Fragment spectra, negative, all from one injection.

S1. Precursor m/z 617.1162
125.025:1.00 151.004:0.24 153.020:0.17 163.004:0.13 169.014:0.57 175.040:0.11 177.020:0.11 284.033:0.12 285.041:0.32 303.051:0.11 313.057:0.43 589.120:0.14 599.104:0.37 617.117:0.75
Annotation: C28H25O16-; most likely C28H26O16 as [M-H]-. No structure assigned. Confidence 1.00. CE 27.5.
Peak assignments: 617.117 C28H25O16- (precursor); 599.104 C28H23O15-; 589.120 C27H25O15-; 313.057 C13H13O9-; 303.051 C15H11O7-; 285.041 C15H9O6-; 284.033 C15H8O6-•; 177.020 C9H5O4-; 175.040 C10H7O3-; 169.014 C7H5O5-; 153.020 C7H5O4-; 125.025 C6H5O3-
Possible structures for C28H26O16 [M-H]- (probability): 0.10 O=C(OCC1OC(Oc2cc(O)c3c(c2)OC(c2ccc(O)c(O)c2)C(O)C3=O)C(O)C(O)C1O)c1cc(O)c(O)c(O)c1 (in silico); 0.90 not listed

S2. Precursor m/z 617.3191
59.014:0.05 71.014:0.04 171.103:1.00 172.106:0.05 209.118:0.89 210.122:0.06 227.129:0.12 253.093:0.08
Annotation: C30H49O13-; most likely C30H50O13 as [M-H]-. No structure assigned. Class: Fatty Acyls. Confidence 0.91. CE 27.5.
Peak assignments: 253.093 C9H17O8-; 227.129 C12H19O4-; 209.118 C12H17O3-; 171.103 C9H15O3-; 71.014 C3H3O2-; 59.014 C2H3O2-

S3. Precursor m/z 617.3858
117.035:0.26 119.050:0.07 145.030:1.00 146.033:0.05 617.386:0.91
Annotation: [M-H]- of C39H54O6. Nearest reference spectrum 3-O-E-p-coumaroyl alphitolic acid, C=C(C)C1CCC2(C(=O)O)CCC3(C)C(CCC4C5(C)CC(O)C(OC(=O)C=Cc6ccc(O)cc6)C(C)(C)C5CCC43C)C12; the fit is partial, so an isomer is as likely. (Lipids and lipid-like molecules / Prenol lipids). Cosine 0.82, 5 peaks. CE 27.5.
Peak assignments: 617.386 C39H53O6- (precursor); 145.030 C9H5O2-; 119.050 C8H7O-

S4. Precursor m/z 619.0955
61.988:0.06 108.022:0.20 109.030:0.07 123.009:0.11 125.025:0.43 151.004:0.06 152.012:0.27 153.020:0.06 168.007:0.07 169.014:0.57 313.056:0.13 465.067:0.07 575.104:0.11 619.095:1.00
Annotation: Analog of 1,2,6-Trigalloylglucose (O=C(OCC1OC(OC(=O)c2cc(O)c(O)c(O)c2)C(OC(=O)c2cc(O)c(O)c(O)c2)C(O)C1O)c1cc(O)c(O)c(O)c1); mass difference -15.9949, -O. Formula C27H24O17, [M-H]-. The formula is firmer than the structure. CE 27.5.
Peak assignments: 619.095 C27H23O17- (precursor); 465.067 C20H17O13-; 313.056 C13H13O9-; 169.014 C7H5O5-; 168.007 C7H4O5-•; 153.020 C7H5O4-; 152.012 C7H4O4-•; 125.025 C6H5O3-; 109.030 C6H5O2-; 108.022 C6H4O2-•

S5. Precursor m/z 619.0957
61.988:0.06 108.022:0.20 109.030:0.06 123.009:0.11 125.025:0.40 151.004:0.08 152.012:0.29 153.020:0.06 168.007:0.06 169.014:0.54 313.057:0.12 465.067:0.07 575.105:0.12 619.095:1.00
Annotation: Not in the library, but it fragments like 1,2,6-Trigalloylglucose (O=C(OCC1OC(OC(=O)c2cc(O)c(O)c(O)c2)C(OC(=O)c2cc(O)c(O)c(O)c2)C(O)C1O)c1cc(O)c(O)c(O)c1) offset by -15.9949 = -O. Likely C27H24O17, observed as [M-H]-. Most simply one oxygen fewer (a deoxy form), position undetermined. The link is tentative. CE 27.5.
Peak assignments: 619.095 C27H23O17- (precursor); 465.067 C20H17O13-; 313.057 C13H13O9-; 169.014 C7H5O5-; 168.007 C7H4O5-•; 153.020 C7H5O4-; 152.012 C7H4O4-•; 125.025 C6H5O3-; 109.030 C6H5O2-; 108.022 C6H4O2-•

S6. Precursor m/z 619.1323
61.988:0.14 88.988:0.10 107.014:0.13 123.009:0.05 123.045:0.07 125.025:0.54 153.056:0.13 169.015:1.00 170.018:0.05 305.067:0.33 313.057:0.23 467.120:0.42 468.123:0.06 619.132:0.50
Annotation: The ion is C28H27O16-. Confidence 1.00. CE 27.5.
Peak assignments: 619.132 C28H27O16- (precursor); 467.120 C21H23O12-; 313.057 C13H13O9-; 305.067 C15H13O7-; 169.015 C7H5O5-; 153.056 C8H9O3-; 125.025 C6H5O3-; 123.045 C7H7O2-; 88.988 C2HO4-

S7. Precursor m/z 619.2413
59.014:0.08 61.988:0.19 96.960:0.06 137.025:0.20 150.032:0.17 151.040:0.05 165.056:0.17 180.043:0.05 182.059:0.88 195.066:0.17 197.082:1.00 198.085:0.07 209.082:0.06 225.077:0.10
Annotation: No confident match or formula. CE 27.5.

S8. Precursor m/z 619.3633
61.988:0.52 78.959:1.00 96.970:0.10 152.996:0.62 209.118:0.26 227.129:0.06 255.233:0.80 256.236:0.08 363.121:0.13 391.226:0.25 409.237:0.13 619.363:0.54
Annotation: The ion is C31H56O10P-. Class: Glycerophospholipids. Confidence 0.98. CE 27.5.
Peak assignments: 619.363 C31H56O10P- (precursor); 409.237 C19H38O7P-; 391.226 C19H36O6P-; 363.121 C15H24O8P-; 255.233 C16H31O2-; 227.129 C12H19O4-; 209.118 C12H17O3-; 152.996 C3H6O5P-; 96.970 H2O4P-; 78.959 O3P-

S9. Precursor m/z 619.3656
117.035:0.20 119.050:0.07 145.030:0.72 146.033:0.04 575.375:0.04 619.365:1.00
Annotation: C38H51O7-; most likely C38H52O7 as [M-H]-. No structure assigned. Confidence 0.97. CE 27.5.
Peak assignments: 619.365 C38H51O7- (precursor); 575.375 C37H51O5-; 145.030 C9H5O2-; 119.050 C8H7O-; 117.035 C8H5O-

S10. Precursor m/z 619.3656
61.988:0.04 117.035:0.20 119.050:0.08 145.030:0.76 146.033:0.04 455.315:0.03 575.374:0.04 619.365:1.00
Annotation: C38H51O7-; most likely C38H52O7 as [M-H]-. No structure assigned. Confidence 0.97. CE 27.5.
Peak assignments: 619.365 C38H51O7- (precursor); 575.374 C37H51O5-; 145.030 C9H5O2-; 119.050 C8H7O-; 117.035 C8H5O-

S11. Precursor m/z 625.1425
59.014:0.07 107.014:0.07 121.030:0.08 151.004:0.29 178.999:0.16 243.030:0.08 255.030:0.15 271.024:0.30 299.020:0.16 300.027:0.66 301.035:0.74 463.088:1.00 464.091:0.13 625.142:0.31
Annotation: Quercetin-3,4'-O-di-beta-glucoside, C27H30O17, [M-H]-, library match (level 2). SMILES O=c1c(OC2OC(CO)C(O)C(O)C2O)c(-c2ccc(OC3OC(CO)C(O)C(O)C3O)c(O)c2)oc2cc(O)cc(O)c12 Regioisomers cannot be ruled out by MS2. Belongs to Phenylpropanoids and polyketides > Flavonoids. CE 27.5.
Peak assignments: 625.142 C27H29O17- (precursor); 463.088 C21H19O12-; 301.035 C15H9O7-; 300.027 C15H8O7-•; 243.030 C13H7O5-; 121.030 C7H5O2-

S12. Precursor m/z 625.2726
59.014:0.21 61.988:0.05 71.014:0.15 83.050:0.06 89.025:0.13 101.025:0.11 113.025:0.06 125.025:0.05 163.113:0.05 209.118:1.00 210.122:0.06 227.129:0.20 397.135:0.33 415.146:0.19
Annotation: C27H45O16-; most likely C27H46O16 as [M-H]-. No structure assigned. Confidence 0.97. CE 27.5.
Peak assignments: 415.146 C15H27O13-; 397.135 C15H25O12-; 227.129 C12H19O4-; 209.118 C12H17O3-; 163.113 C11H15O-; 125.025 C6H5O3-; 113.025 C5H5O3-; 101.025 C4H5O3-; 89.025 C3H5O3-; 83.050 C5H7O-; 71.014 C3H3O2-; 59.014 C2H3O2-

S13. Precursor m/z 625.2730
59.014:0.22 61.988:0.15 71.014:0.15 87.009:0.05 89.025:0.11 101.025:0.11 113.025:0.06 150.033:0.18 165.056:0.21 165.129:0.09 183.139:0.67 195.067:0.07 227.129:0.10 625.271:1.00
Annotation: The ion is C27H45O16-. Confidence 0.99. CE 27.5.
Peak assignments: 625.271 C27H45O16- (precursor); 227.129 C12H19O4-; 195.067 C10H11O4-; 183.139 C11H19O2-; 165.129 C11H17O-; 165.056 C9H9O3-; 150.033 C8H6O3-•; 113.025 C5H5O3-; 101.025 C4H5O3-; 89.025 C3H5O3-; 87.009 C3H3O3-; 71.014 C3H3O2-; 59.014 C2H3O2-

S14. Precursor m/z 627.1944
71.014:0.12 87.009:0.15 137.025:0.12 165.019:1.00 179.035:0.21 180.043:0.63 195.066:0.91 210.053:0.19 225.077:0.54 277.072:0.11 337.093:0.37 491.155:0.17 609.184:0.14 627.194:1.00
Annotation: The ion is C28H35O16-. Confidence 0.97. CE 27.5.
Peak assignments: 627.194 C28H35O16- (precursor); 609.184 C28H33O15-; 491.155 C24H27O11-; 337.093 C16H17O8-; 277.072 C14H13O6-; 225.077 C11H13O5-; 210.053 C10H10O5-•; 195.066 C10H11O4-; 180.043 C9H8O4-•; 179.035 C9H7O4-; 165.019 C8H5O4-; 137.025 C7H5O3-; 87.009 C3H3O3-; 71.014 C3H3O2-

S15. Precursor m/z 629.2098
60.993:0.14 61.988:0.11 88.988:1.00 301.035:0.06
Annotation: Not annotated. CE 27.5.

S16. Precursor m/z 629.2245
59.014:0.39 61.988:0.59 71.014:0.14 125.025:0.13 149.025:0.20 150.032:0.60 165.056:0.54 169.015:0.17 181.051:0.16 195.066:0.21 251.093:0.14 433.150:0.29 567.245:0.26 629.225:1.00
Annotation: The ion is C32H37O13-. Class: Furanoid lignans. Confidence 0.99. CE 27.5.
Peak assignments: 629.225 C32H37O13- (precursor); 433.150 C22H25O9-; 251.093 C13H15O5-; 195.066 C10H11O4-; 181.051 C9H9O4-; 169.015 C7H5O5-; 165.056 C9H9O3-; 150.032 C8H6O3-•; 149.025 C8H5O3-; 125.025 C6H5O3-; 71.014 C3H3O2-; 59.014 C2H3O2-

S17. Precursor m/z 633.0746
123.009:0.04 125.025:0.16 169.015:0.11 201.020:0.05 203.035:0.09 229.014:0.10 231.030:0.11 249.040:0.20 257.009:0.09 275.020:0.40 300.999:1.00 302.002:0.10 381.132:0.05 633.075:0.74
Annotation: C27H21O18-; most likely C27H22O18 as [M-H]-. No structure assigned. Class: Tannins. Confidence 0.99. CE 27.5.
Peak assignments: 633.075 C27H21O18- (precursor); 275.020 C13H7O7-; 249.040 C12H9O6-; 231.030 C12H7O5-; 203.035 C11H7O4-; 169.015 C7H5O5-; 125.025 C6H5O3-

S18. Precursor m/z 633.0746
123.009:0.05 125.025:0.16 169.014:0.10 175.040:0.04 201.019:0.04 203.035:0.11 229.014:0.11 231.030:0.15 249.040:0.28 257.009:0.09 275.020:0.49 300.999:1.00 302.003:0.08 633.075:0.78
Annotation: C27H21O18-; most likely C27H22O18 as [M-H]-. No structure assigned. Class: Tannins. Confidence 0.99. CE 27.5.
Peak assignments: 633.075 C27H21O18- (precursor); 275.020 C13H7O7-; 249.040 C12H9O6-; 231.030 C12H7O5-; 203.035 C11H7O4-; 175.040 C10H7O3-; 169.014 C7H5O5-; 125.025 C6H5O3-

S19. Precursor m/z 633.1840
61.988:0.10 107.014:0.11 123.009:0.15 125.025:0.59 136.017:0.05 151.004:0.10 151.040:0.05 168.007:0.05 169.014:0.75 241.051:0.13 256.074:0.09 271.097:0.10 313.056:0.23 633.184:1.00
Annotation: The ion is C30H33O15-. Confidence 0.97. CE 27.5.
Peak assignments: 633.184 C30H33O15- (precursor); 313.056 C13H13O9-; 271.097 C16H15O4-; 256.074 C15H12O4-•; 241.051 C14H9O4-; 169.014 C7H5O5-; 151.040 C8H7O3-; 125.025 C6H5O3-

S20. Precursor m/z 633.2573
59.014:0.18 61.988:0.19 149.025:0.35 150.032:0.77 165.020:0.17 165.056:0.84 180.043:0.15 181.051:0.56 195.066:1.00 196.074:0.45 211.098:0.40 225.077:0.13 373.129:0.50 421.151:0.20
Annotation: The ion is C32H41O13-. Class: Dibenzylbutane lignans. Confidence 1.00. CE 27.5.
Peak assignments: 421.151 C21H25O9-; 373.129 C20H21O7-; 225.077 C11H13O5-; 211.098 C11H15O4-; 196.074 C10H12O4-•; 195.066 C10H11O4-; 181.051 C9H9O4-; 180.043 C9H8O4-•; 165.056 C9H9O3-; 165.020 C8H5O4-; 150.032 C8H6O3-•; 149.025 C8H5O3-; 59.014 C2H3O2-

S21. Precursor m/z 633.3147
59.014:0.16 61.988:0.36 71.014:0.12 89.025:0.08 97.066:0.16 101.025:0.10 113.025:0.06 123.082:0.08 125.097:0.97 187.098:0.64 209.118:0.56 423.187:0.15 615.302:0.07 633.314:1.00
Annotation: The ion is C30H49O14-. Confidence 0.98. CE 27.5.
Peak assignments: 633.314 C30H49O14- (precursor); 615.302 C30H47O13-; 423.187 C18H31O11-; 209.118 C12H17O3-; 187.098 C9H15O4-; 125.097 C8H13O-; 123.082 C8H11O-; 113.025 C5H5O3-; 101.025 C4H5O3-; 97.066 C6H9O-; 89.025 C3H5O3-; 71.014 C3H3O2-; 59.014 C2H3O2-

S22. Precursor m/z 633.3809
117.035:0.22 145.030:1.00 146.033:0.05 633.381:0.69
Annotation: C39H53O7-; most likely C39H54O7 as [M-H]-. No structure assigned. Confidence 0.99. CE 27.5.
Peak assignments: 633.381 C39H53O7- (precursor); 145.030 C9H5O2-; 117.035 C8H5O-
Possible structures for C39H54O7 [M-H]- (probability): 0.18 3-O-trans-p-coumaroyltormentic acid, CC1CCC2(C(=O)O)CCC3(C)C(=CCC4C5(C)CC(O)C(OC(=O)C=Cc6ccc(O)cc6)C(C)(C)C5CCC43C)C2C1(C)O; 0.04 3-O-Coumaroylarjunolic acid, CC1(C)CCC2(C(=O)O)CCC3(C)C(=CCC4C5(C)CC(O)C(OC(=O)C=Cc6ccc(O)cc6)C(C)(CO)C5CCC43C)C2C1; 0.03 CC12C=C3CC(=O)C4C(C)(COC(=O)C=Cc5ccc(O)cc5)C(O)CCC4(C)C3CCC1C1(C)CCC(O)C(C)(CO)C1CC2; 0.75 not listed

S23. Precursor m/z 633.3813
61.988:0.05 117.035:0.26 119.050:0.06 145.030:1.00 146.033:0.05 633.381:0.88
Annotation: C39H53O7-; most likely C39H54O7 as [M-H]-. No structure assigned. Confidence 0.99. CE 27.5.
Peak assignments: 633.381 C39H53O7- (precursor); 145.030 C9H5O2-; 119.050 C8H7O-; 117.035 C8H5O-
Possible structures for C39H54O7 [M-H]- (probability): 0.18 3-O-trans-p-coumaroyltormentic acid, CC1CCC2(C(=O)O)CCC3(C)C(=CCC4C5(C)CC(O)C(OC(=O)C=Cc6ccc(O)cc6)C(C)(C)C5CCC43C)C2C1(C)O; 0.04 3-O-Coumaroylarjunolic acid, CC1(C)CCC2(C(=O)O)CCC3(C)C(=CCC4C5(C)CC(O)C(OC(=O)C=Cc6ccc(O)cc6)C(C)(CO)C5CCC43C)C2C1; 0.03 CC12C=C3CC(=O)C4C(C)(COC(=O)C=Cc5ccc(O)cc5)C(O)CCC4(C)C3CCC1C1(C)CCC(O)C(C)(CO)C1CC2; 0.75 not listed

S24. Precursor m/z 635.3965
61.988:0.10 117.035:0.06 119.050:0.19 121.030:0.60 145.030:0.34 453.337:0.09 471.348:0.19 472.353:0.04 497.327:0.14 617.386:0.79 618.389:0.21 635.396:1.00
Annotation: The ion is C39H55O7-. Class: Prenol lipids. Confidence 0.98. CE 27.5.
Peak assignments: 635.396 C39H55O7- (precursor); 617.386 C39H53O6-; 497.327 C31H45O5-; 471.348 C30H47O4-; 453.337 C30H45O3-; 145.030 C9H5O2-; 121.030 C7H5O2-; 119.050 C8H7O-; 117.035 C8H5O-

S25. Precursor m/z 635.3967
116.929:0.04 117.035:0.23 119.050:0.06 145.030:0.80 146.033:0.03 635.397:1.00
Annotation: C39H55O7-; most likely C39H56O7 as [M-H]-. No structure assigned. Confidence 0.98. CE 27.5.
Peak assignments: 635.397 C39H55O7- (precursor); 145.030 C9H5O2-; 119.050 C8H7O-; 117.035 C8H5O-

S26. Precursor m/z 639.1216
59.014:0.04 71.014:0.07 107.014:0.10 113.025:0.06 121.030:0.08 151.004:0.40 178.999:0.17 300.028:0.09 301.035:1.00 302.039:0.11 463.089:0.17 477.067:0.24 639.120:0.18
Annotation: C27H27O18-; most likely C27H28O18 as [M-H]-. No structure assigned. Class: Flavonoids. Confidence 0.98. CE 27.5.
Peak assignments: 639.120 C27H27O18- (precursor); 477.067 C21H17O13-; 463.089 C21H19O12-; 301.035 C15H9O7-; 121.030 C7H5O2-; 113.025 C5H5O3-; 71.014 C3H3O2-; 59.014 C2H3O2-
Possible structures for C27H28O18 [M-H]- (probability): 0.13 O=C(O)C1OC(Oc2cc(-c3oc4cc(OC5OC(CO)C(O)C(O)C5O)cc(O)c4c(=O)c3O)ccc2O)C(O)C(O)C1O; 0.87 not listed

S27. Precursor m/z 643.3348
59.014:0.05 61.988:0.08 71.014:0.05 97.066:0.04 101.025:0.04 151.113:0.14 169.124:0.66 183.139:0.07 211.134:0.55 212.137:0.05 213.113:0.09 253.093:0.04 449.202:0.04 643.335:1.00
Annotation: The ion is C32H51O13-. Confidence 0.98. CE 27.5.
Peak assignments: 643.335 C32H51O13- (precursor); 449.202 C20H33O11-; 253.093 C9H17O8-; 213.113 C11H17O4-; 211.134 C12H19O3-; 183.139 C11H19O2-; 169.124 C10H17O2-; 151.113 C10H15O-; 101.025 C4H5O3-; 97.066 C6H9O-; 71.014 C3H3O2-; 59.014 C2H3O2-

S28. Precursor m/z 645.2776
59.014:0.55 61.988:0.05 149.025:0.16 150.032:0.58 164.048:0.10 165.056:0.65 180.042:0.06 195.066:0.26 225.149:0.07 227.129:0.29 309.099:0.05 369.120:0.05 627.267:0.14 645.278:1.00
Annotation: C30H45O15-; most likely C30H46O15 as [M-H]-. No structure assigned. Confidence 0.92. CE 27.5.
Peak assignments: 645.278 C30H45O15- (precursor); 627.267 C30H43O14-; 369.120 C17H21O9-; 309.099 C15H17O7-; 227.129 C12H19O4-; 225.149 C13H21O3-; 195.066 C10H11O4-; 165.056 C9H9O3-; 164.048 C9H8O3-•; 150.032 C8H6O3-•; 149.025 C8H5O3-; 59.014 C2H3O2-

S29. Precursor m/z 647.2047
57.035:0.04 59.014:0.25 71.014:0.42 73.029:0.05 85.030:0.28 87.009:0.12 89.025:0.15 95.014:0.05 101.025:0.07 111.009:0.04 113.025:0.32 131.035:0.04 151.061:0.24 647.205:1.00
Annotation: C24H39O20-; most likely C24H40O20 as [M-H]-. No structure assigned. Confidence 0.96. CE 27.5.
Peak assignments: 647.205 C24H39O20- (precursor); 151.061 C5H11O5-; 131.035 C5H7O4-; 113.025 C5H5O3-; 111.009 C5H3O3-; 101.025 C4H5O3-; 95.014 C5H3O2-; 89.025 C3H5O3-; 87.009 C3H3O3-; 85.030 C4H5O2-; 73.029 C3H5O2-; 71.014 C3H3O2-; 59.014 C2H3O2-; 57.035 C3H5O-

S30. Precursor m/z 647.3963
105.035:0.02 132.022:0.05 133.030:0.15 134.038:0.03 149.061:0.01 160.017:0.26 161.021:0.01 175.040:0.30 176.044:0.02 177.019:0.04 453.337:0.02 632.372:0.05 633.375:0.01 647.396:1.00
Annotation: C40H55O7-; most likely C40H56O7 as [M-H]-. No structure assigned. Class: Prenol lipids. Confidence 1.00. CE 27.5.
Peak assignments: 647.396 C40H55O7- (precursor); 632.372 C39H52O7-•; 453.337 C30H45O3-; 177.019 C9H5O4-; 175.040 C10H7O3-; 149.061 C9H9O2-; 133.030 C8H5O2-; 105.035 C7H5O-
Possible structures for C40H56O7 [M-H]- (probability): 0.07 Eucalyptolic acid, COc1cc(C=CC(=O)OC2C(O)CC3(C)C(CCC4(C)C3CC=C3C5CC(C)(C)CCC5(C(=O)O)CCC34C)C2(C)C)ccc1O; 0.03 COc1ccc(C=CC(=O)OC2C(O)CC3(C)C(CCC4(C)C3CC=C3C5C(C)C(C)CCC5(C(=O)O)CCC34C)C2(C)C)cc1O; 0.90 not listed

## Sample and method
Study organism: Quercus aliena var. acutiserrata
MS platform: Q Exactive
Dataset: Reference metabolome of Quercus aliena var. acutiserrata, several tissues, redundant spectra removed
